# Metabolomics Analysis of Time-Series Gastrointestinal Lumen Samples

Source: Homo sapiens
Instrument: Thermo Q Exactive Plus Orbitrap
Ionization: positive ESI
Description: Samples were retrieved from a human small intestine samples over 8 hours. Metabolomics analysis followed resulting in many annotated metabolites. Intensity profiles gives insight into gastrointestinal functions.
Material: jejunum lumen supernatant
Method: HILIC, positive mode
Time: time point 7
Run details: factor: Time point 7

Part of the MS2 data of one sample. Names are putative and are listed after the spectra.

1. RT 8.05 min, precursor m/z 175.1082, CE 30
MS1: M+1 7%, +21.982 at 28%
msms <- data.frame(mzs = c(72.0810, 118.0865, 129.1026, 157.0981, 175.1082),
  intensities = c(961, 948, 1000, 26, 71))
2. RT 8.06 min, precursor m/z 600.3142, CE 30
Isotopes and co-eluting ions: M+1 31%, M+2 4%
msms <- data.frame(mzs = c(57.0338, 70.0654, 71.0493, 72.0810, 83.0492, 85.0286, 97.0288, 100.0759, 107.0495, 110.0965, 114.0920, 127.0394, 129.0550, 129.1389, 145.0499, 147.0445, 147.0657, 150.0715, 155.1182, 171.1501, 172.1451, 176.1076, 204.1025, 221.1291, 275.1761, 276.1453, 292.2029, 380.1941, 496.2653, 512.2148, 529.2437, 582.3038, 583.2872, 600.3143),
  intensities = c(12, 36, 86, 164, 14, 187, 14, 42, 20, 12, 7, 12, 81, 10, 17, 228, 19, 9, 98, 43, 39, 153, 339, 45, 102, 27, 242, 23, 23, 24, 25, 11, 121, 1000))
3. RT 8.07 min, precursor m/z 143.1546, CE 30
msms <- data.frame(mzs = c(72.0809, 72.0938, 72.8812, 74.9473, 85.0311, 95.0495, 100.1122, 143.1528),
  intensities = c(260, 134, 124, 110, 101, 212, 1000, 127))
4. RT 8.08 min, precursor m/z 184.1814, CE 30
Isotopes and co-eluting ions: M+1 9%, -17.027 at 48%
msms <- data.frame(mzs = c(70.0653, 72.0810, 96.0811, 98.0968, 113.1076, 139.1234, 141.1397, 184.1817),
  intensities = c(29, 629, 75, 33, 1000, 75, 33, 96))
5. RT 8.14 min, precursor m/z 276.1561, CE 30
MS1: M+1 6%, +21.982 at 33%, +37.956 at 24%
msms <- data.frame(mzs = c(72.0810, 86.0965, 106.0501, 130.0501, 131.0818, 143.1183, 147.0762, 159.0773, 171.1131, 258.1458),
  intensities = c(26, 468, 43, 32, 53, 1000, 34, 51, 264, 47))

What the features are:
1 (175.1082): Neutral formula C7H14N2O3 ([M+H]+); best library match Gly-Val, SMILES CC(C)C(N=C(O)CN)C(=O)O. Could also be CC(CC(N)=O)NC(C)C(=O)O. Belongs to Organic acids and derivatives > Carboxylic acids and derivatives.
Assigned peaks: 72.0810: C4H10N+; 118.0865: C5H12NO2+ (C2H3NO lost); 129.1026: C6H13N2O+ (CH2O2 lost); 157.0981: C7H13N2O2+ (H2O lost); 175.1082: precursor
2 (600.3142): Level 4: C28H46N3O11+.
Assigned peaks: 70.0654: C4H8N+; 71.0493: C4H7O+; 72.0810: C4H10N+; 83.0492: C5H7O+; 85.0286: C4H5O2+; 97.0288: C5H5O2+; 100.0759: C5H10NO+; 107.0495: C7H7O+; 129.0550: C6H9O3+; 145.0499: C6H9O4+; 147.0445: C9H7O2+; 147.0657: C6H11O4+; 155.1182: C8H15N2O+; 171.1501: C9H19N2O+; 172.1451: C8H18N3O+; 176.1076: C11H14NO+; 204.1025: C12H14NO2+; 221.1291: C12H17N2O2+; 275.1761: C16H23N2O2+; 276.1453: C12H22NO6+; 292.2029: C16H26N3O2+; 496.2653: C24H38N3O8+; 512.2148: C24H34NO11+ (C4H12N2 lost); 583.2872: C28H43N2O11+ (NH3 lost); 600.3143: precursor
3 (143.1546): Composition C8H19N2+; not identified further.
Assigned peaks: 72.0809: C4H10N+ (C4H9N lost); 100.1122: C6H14N+ (C2H5N lost)
4 (184.1814): Composition C10H22N3+; not identified further.
Assigned peaks: 72.0810: C4H10N+; 96.0811: C6H10N+ (C4H12N2 lost); 113.1076: C6H13N2+ (C4H9N lost); 139.1234: C8H15N2+ (C2H7N lost); 184.1817: precursor
5 (276.1561): Ion C11H22N3O5+, likely [M+H]+ of C11H21N3O5; structure open. Class: Polypeptides. (p = 1.00).
Assigned peaks: 86.0965: C5H12N+; 106.0501: C3H8NO3+; 131.0818: C5H11N2O2+; 143.1183: C7H15N2O+; 159.0773: C6H11N2O3+; 171.1131: C8H15N2O2+; 258.1458: C11H20N3O4+ (H2O lost)
